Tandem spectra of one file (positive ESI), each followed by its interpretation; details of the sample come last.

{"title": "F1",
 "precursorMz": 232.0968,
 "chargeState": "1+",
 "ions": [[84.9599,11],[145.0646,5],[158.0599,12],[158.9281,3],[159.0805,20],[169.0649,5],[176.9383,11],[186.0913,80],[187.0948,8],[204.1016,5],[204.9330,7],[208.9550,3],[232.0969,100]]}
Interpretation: Composition C13H14NO3+; not identified further. (p = 0.99). Retention time: 1.2 min.
Peak formulas, by exact mass: 232.0969 C13H14NO3+ (precursor); 204.1016 C12H14NO2+; 186.0913 C12H12NO+; 169.0649 C12H9O+; 159.0805 C11H11O+; 158.0599 C10H8NO+; 145.0646 C10H9O+

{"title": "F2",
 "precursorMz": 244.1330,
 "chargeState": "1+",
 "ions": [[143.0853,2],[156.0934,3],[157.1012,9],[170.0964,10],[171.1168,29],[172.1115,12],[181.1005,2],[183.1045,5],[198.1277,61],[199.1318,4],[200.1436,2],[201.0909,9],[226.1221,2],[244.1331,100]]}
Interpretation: Ion C15H18NO2+, likely [M+H]+ of C15H17NO2; structure open. (p = 0.73). Retention time: 2.4 min.
Peak formulas, by exact mass: 244.1331 C15H18NO2+ (precursor); 201.0909 C13H13O2+; 198.1277 C14H16N+; 172.1115 C12H14N+; 171.1168 C13H15+; 170.0964 C12H12N+; 157.1012 C12H13+

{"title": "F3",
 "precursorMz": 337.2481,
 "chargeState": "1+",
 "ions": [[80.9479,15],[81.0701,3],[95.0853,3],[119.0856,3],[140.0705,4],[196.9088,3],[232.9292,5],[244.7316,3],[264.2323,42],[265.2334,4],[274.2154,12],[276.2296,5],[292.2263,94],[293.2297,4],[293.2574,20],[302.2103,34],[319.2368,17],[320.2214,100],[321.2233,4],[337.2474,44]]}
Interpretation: Best ion formula, uncertain: C19H33N2O3+. (p = 0.90). Retention time: 2.7 min.
Peak formulas, by exact mass: 337.2474 C19H33N2O3+ (precursor); 320.2214 C19H30NO3+; 319.2368 C19H31N2O2+; 302.2103 C19H28NO2+; 292.2263 C18H30NO2+; 264.2323 C17H30NO+

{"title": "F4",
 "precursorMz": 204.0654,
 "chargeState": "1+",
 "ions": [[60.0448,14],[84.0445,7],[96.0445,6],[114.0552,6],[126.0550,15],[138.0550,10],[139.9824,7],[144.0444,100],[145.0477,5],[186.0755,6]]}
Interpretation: Ion C11H10NO3+, likely [M+H]+ of C11H9NO3; structure open. Class: Indoles and derivatives. (p = 0.95). Retention time: 2.8 min.
Candidates for C11H9NO3 [M+H]+, with the chance of each: 3-(1H-indol-3-yl)-3-oxopropanoic acid, O=C(O)CC(=O)c1c[nH]c2ccccc12: 0.06; COC(=O)C(=O)c1c[nH]c2ccccc12: 0.05; other: 0.89
Peak formulas, by exact mass: 144.0444 C9H6NO+; 138.0550 C7H8NO2+; 96.0445 C5H6NO+; 84.0445 C4H6NO+

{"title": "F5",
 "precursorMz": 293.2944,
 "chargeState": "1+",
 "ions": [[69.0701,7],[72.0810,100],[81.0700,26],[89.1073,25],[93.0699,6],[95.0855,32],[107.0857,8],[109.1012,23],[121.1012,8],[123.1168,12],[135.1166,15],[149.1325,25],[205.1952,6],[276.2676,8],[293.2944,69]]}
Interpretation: Level 3: related to FA 15:1 amide of putrescine, with -H2O (-18.0106 Da). Ion formula C19H37N2+. Reads as water lost: an anhydro form, or an in-source dehydration ion of the same compound. The formula is firmer than the structure. Retention time: 2.8 min.
Peak formulas, by exact mass: 293.2944 C19H37N2+ (precursor); 276.2676 C19H34N+; 205.1952 C15H25+; 149.1325 C11H17+; 135.1166 C10H15+; 123.1168 C9H15+; 121.1012 C9H13+; 109.1012 C8H13+; 107.0857 C8H11+; 95.0855 C7H11+; 93.0699 C7H9+; 89.1073 C4H13N2+; 81.0700 C6H9+; 72.0810 C4H10N+; 69.0701 C5H9+

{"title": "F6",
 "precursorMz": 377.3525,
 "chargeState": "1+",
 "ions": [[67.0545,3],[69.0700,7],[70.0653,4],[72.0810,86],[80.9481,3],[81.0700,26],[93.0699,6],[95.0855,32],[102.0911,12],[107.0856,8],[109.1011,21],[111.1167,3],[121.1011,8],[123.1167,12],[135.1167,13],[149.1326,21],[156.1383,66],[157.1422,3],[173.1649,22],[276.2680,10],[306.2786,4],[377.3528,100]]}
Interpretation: Ion C24H45N2O+, likely [M+H]+ of C24H44N2O; structure open. Class: Prenol lipids. (p = 0.97). Retention time: 2.9 min.
Peak formulas, by exact mass: 377.3528 C24H45N2O+ (precursor); 306.2786 C20H36NO+; 276.2680 C19H34N+; 173.1649 C9H21N2O+; 156.1383 C9H18NO+; 149.1326 C11H17+; 135.1167 C10H15+; 123.1167 C9H15+; 121.1011 C9H13+; 109.1011 C8H13+; 107.0856 C8H11+; 102.0911 C5H12NO+; 95.0855 C7H11+; 93.0699 C7H9+; 81.0700 C6H9+; 72.0810 C4H10N+; 70.0653 C4H8N+; 69.0700 C5H9+

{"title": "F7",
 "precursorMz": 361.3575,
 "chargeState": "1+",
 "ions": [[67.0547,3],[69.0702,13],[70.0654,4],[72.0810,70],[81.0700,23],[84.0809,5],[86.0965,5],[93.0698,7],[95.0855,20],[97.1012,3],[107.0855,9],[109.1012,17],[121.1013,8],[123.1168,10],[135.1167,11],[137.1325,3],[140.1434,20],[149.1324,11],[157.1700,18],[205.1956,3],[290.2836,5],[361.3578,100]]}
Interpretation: Ion C24H45N2+, likely [M+H]+ of C24H44N2; structure open. (p = 0.90). Retention time: 3.2 min.
Peak formulas, by exact mass: 361.3578 C24H45N2+ (precursor); 290.2836 C20H36N+; 205.1956 C15H25+; 157.1700 C9H21N2+; 149.1324 C11H17+; 140.1434 C9H18N+; 135.1167 C10H15+; 123.1168 C9H15+; 121.1013 C9H13+; 109.1012 C8H13+; 107.0855 C8H11+; 97.1012 C7H13+; 95.0855 C7H11+; 93.0698 C7H9+; 86.0965 C5H12N+; 84.0809 C5H10N+; 81.0700 C6H9+; 72.0810 C4H10N+; 70.0654 C4H8N+; 69.0702 C5H9+; 67.0547 C5H7+

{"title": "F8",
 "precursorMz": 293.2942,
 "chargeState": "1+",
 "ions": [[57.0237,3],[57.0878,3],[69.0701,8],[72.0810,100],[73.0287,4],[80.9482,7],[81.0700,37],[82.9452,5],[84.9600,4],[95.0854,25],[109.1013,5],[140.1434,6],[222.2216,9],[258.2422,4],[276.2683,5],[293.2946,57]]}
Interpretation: Ion C19H37N2+, likely [M+H]+ of C19H36N2; structure open. (p = 0.85). Retention time: 3.2 min.
Candidates for C19H36N2 [M+H]+, with the chance of each: CC(C)=CCCC(C)=CCCC(C)=CCNCCCCN: 0.39; other: 0.61
Peak formulas, by exact mass: 293.2946 C19H37N2+ (precursor); 276.2683 C19H34N+; 222.2216 C15H28N+; 140.1434 C9H18N+; 109.1013 C8H13+; 95.0854 C7H11+; 81.0700 C6H9+; 72.0810 C4H10N+; 69.0701 C5H9+

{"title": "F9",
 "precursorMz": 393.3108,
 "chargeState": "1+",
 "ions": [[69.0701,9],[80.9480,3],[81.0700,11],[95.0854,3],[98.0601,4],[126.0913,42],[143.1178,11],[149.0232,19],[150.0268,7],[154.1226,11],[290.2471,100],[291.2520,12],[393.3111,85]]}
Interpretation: Composition C23H41N2O3+; not identified further. (p = 0.97). Retention time: 3.6 min.
Peak formulas, by exact mass: 393.3111 C23H41N2O3+ (precursor); 290.2471 C19H32NO+; 154.1226 C9H16NO+; 149.0232 C8H5O3+; 143.1178 C7H15N2O+; 126.0913 C7H12NO+; 81.0700 C6H9+; 69.0701 C5H9+

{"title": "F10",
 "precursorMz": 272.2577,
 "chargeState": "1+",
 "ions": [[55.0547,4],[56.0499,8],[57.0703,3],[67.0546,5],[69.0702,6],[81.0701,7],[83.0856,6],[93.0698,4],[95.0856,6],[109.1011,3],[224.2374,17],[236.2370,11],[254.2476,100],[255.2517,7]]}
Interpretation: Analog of SPB 17:1;O2; mass difference -14.0157, -CH2. Likely C16H33NO2, observed as [M+H]+. Likely change: one CH2 fewer (demethylated form or lower homolog). Treat the relationship as a lead only. Retention time: 3.6 min.
Peak formulas, by exact mass: 254.2476 C16H32NO+; 236.2370 C16H30N+; 224.2374 C15H30N+; 109.1011 C8H13+; 95.0856 C7H11+; 93.0698 C7H9+; 83.0856 C6H11+; 81.0701 C6H9+; 69.0702 C5H9+; 67.0546 C5H7+; 57.0703 C4H9+; 56.0499 C3H6N+; 55.0547 C4H7+

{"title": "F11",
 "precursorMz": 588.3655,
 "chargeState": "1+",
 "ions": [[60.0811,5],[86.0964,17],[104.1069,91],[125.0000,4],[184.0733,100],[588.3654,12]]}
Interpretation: Lipid PC 22:3 (C30H54NO8P, [M+H]+); chains and positions are not fixed. (p = 0.95). Retention time: 3.8 min.
Peak formulas, by exact mass: 588.3654 C30H55NO8P+ (precursor); 184.0733 C5H15NO4P+; 104.1069 C5H14NO+; 86.0964 C5H12N+; 60.0811 C3H10N+

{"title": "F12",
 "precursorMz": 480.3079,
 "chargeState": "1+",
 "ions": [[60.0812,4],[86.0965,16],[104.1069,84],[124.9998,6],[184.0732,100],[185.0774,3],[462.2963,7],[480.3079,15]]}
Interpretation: lysophosphatidylcholine; LPC 15:1; C23H46NO7P; [M+H]+. Retention time: 3.8 min.
Peak formulas, by exact mass: 480.3079 C23H47NO7P+ (precursor); 462.2963 C23H45NO6P+; 184.0732 C5H15NO4P+; 124.9998 C2H6O4P+; 104.1069 C5H14NO+; 86.0965 C5H12N+; 60.0812 C3H10N+

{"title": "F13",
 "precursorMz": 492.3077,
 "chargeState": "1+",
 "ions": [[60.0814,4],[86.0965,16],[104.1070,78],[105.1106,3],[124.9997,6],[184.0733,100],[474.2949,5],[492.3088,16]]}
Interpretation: Fragments are those of a lysophosphatidylcholine. Mass fits LPC 16:2, C24H46NO7P, as [M+H]+. Retention time: 3.8 min.
Peak formulas, by exact mass: 492.3088 C24H47NO7P+ (precursor); 184.0733 C5H15NO4P+; 124.9997 C2H6O4P+; 104.1070 C5H14NO+; 86.0965 C5H12N+

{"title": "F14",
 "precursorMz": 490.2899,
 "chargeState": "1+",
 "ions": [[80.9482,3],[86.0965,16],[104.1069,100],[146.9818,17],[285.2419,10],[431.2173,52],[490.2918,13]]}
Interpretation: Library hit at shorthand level: LPC 14:0 | C22H46NO7P | [M+Na]+. Class: lysophosphatidylcholine. Retention time: 3.9 min.
Peak formulas, by exact mass: 490.2918 C22H46NNaO7P+ (precursor); 431.2173 C19H37NaO7P+; 285.2419 C17H33O3+; 146.9818 C2H5NaO4P+; 104.1069 C5H14NO+; 86.0965 C5H12N+

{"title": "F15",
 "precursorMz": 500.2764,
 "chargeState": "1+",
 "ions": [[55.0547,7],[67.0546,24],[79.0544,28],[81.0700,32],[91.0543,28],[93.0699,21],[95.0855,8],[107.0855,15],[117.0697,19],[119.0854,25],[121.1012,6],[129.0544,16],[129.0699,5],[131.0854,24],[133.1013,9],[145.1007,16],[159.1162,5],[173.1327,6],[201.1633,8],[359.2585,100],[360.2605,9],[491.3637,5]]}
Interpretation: Lipid: LPE 20:5 (C25H42NO7P, [M+H]+). Double-bond position and branching are not determined. Retention time: 3.9 min.
Peak formulas, by exact mass: 359.2585 C23H35O3+; 201.1633 C15H21+; 173.1327 C13H17+; 159.1162 C12H15+; 145.1007 C11H13+; 133.1013 C10H13+; 131.0854 C10H11+; 129.0699 C10H9+; 129.0544 C6H9O3+; 121.1012 C9H13+; 119.0854 C9H11+; 117.0697 C9H9+; 107.0855 C8H11+; 95.0855 C7H11+; 93.0699 C7H9+; 91.0543 C7H7+; 81.0700 C6H9+; 79.0544 C6H7+; 67.0546 C5H7+; 55.0547 C4H7+

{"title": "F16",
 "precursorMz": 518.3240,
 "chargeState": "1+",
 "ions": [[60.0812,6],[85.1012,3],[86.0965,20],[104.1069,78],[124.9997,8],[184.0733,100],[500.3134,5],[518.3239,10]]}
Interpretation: Lipid: LPC 18:3 (C26H48NO7P, [M+H]+). Retention time: 4.0 min.
Peak formulas, by exact mass: 518.3239 C26H49NO7P+ (precursor); 500.3134 C26H47NO6P+; 184.0733 C5H15NO4P+; 124.9997 C2H6O4P+; 104.1069 C5H14NO+; 86.0965 C5H12N+; 60.0812 C3H10N+

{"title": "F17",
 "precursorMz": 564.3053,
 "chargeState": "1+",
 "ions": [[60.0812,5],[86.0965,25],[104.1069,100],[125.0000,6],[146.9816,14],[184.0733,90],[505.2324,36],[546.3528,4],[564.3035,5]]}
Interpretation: Composition C28H48NNaO7P+; not identified further. Class: Glycerophospholipids. (p = 0.98). Retention time: 4.0 min.
Peak formulas, by exact mass: 564.3035 C28H48NNaO7P+ (precursor); 505.2324 C25H39NaO7P+; 146.9816 C2H5NaO4P+; 104.1069 C5H14NO+; 86.0965 C5H12N+; 60.0812 C3H10N+

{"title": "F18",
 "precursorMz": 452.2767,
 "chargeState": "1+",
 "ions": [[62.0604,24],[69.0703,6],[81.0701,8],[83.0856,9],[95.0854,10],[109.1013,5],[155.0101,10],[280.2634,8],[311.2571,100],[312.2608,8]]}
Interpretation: LPE 16:1, C21H42NO7P, [M+H]+; lysophosphatidylethanolamine by its class-specific fragments. Retention time: 4.0 min.
Peak formulas, by exact mass: 311.2571 C19H35O3+; 280.2634 C18H34NO+; 155.0101 C3H8O5P+; 109.1013 C8H13+; 95.0854 C7H11+; 83.0856 C6H11+; 81.0701 C6H9+; 69.0703 C5H9+; 62.0604 C2H8NO+

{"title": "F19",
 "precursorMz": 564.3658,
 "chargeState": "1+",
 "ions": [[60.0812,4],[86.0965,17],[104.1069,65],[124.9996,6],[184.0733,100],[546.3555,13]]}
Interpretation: Lipid PC 20:1 (C28H54NO8P, [M+H]+); chains and positions are not fixed. (p = 0.96). Retention time: 4.0 min.
Peak formulas, by exact mass: 546.3555 C28H53NO7P+; 184.0733 C5H15NO4P+; 124.9996 C2H6O4P+; 104.1069 C5H14NO+; 86.0965 C5H12N+; 60.0812 C3H10N+

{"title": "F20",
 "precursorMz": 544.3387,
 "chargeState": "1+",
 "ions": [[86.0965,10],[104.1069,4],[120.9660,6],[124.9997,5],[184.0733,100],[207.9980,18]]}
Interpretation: LPC 20:4, C28H50NO7P, [M+H]+; lysophosphatidylcholine by its class-specific fragments. Retention time: 4.1 min.
Peak formulas, by exact mass: 184.0733 C5H15NO4P+; 124.9997 C2H6O4P+; 86.0965 C5H12N+

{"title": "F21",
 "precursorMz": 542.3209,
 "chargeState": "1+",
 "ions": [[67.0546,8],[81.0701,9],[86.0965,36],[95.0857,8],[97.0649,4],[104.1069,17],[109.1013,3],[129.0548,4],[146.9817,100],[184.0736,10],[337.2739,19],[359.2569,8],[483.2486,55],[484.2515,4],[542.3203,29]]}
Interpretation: Composition C26H50NNaO7P+; not identified further. Class: Glycerophospholipids. (p = 0.98). Retention time: 4.1 min.
Peak formulas, by exact mass: 542.3203 C26H50NNaO7P+ (precursor); 483.2486 C23H41NaO7P+; 337.2739 C21H37O3+; 146.9817 C2H5NaO4P+; 104.1069 C5H14NO+; 95.0857 C7H11+; 86.0965 C5H12N+; 81.0701 C6H9+; 67.0546 C5H7+

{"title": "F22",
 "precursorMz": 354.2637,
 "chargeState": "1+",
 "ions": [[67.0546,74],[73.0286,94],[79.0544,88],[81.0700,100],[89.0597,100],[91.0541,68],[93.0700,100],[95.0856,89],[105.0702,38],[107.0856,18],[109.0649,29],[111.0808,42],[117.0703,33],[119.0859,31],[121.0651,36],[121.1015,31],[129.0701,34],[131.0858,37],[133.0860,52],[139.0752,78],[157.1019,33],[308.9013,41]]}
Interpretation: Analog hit: rosiptor | C=C1CCC2C(CN)C(C3(C)CCC(O)CC3CO)CCC12C | [M+H]+ | delta +31.9898 | +O2. Likely C20H35NO4, observed as [M+H]+. Treat the relationship as a lead only. Retention time: 4.1 min.
Peak formulas, by exact mass: 157.1019 C12H13+; 139.0752 C8H11O2+; 131.0858 C10H11+; 129.0701 C10H9+; 121.1015 C9H13+; 119.0859 C9H11+; 117.0703 C9H9+; 109.0649 C7H9O+; 107.0856 C8H11+; 105.0702 C8H9+; 95.0856 C7H11+; 93.0700 C7H9+; 91.0541 C7H7+; 81.0700 C6H9+; 79.0544 C6H7+; 73.0286 C3H5O2+; 67.0546 C5H7+

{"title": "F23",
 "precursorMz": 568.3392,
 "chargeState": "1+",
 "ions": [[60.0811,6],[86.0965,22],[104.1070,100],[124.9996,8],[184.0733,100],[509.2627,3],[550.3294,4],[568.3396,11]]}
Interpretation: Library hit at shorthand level: LPC 22:6 | C30H50NO7P | [M+H]+. Retention time: 4.2 min.
Peak formulas, by exact mass: 568.3396 C30H51NO7P+ (precursor); 550.3294 C30H49NO6P+; 184.0733 C5H15NO4P+; 124.9996 C2H6O4P+; 104.1070 C5H14NO+; 86.0965 C5H12N+; 60.0811 C3H10N+

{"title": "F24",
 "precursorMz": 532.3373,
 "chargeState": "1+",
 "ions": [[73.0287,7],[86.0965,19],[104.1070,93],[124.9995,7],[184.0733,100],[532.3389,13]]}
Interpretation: LPC 19:3, C27H50NO7P, [M+H]+; lysophosphatidylcholine by its class-specific fragments. Double-bond position and branching are not determined. Retention time: 4.2 min.
Peak formulas, by exact mass: 532.3389 C27H51NO7P+ (precursor); 184.0733 C5H15NO4P+; 124.9995 C2H6O4P+; 104.1070 C5H14NO+; 86.0965 C5H12N+; 73.0287 C3H5O2+

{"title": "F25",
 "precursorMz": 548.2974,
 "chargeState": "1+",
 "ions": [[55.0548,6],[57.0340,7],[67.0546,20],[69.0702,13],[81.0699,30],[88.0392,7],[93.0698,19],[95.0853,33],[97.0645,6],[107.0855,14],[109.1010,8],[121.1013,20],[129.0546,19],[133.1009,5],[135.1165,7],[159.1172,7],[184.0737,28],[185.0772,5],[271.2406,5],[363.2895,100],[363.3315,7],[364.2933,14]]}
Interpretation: Lipid LPS 20:3 (C26H46NO9P, [M+H]+); chains and positions are not fixed. (p = 0.90). Retention time: 4.2 min.
Peak formulas, by exact mass: 363.2895 C23H39O3+; 184.0737 C5H15NO4P+; 159.1172 C12H15+; 135.1165 C10H15+; 133.1009 C10H13+; 129.0546 C6H9O3+; 121.1013 C9H13+; 109.1010 C8H13+; 107.0855 C8H11+; 97.0645 C6H9O+; 95.0853 C7H11+; 93.0698 C7H9+; 88.0392 C3H6NO2+; 81.0699 C6H9+; 69.0702 C5H9+; 67.0546 C5H7+; 57.0340 C3H5O+; 55.0548 C4H7+

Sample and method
Source given for the study: environmental samples
Instrument: Q Exactive
Preparation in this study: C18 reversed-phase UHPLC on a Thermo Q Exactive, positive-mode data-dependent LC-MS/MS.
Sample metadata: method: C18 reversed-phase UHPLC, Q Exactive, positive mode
Study: EMP 500 Metabolomics
Repository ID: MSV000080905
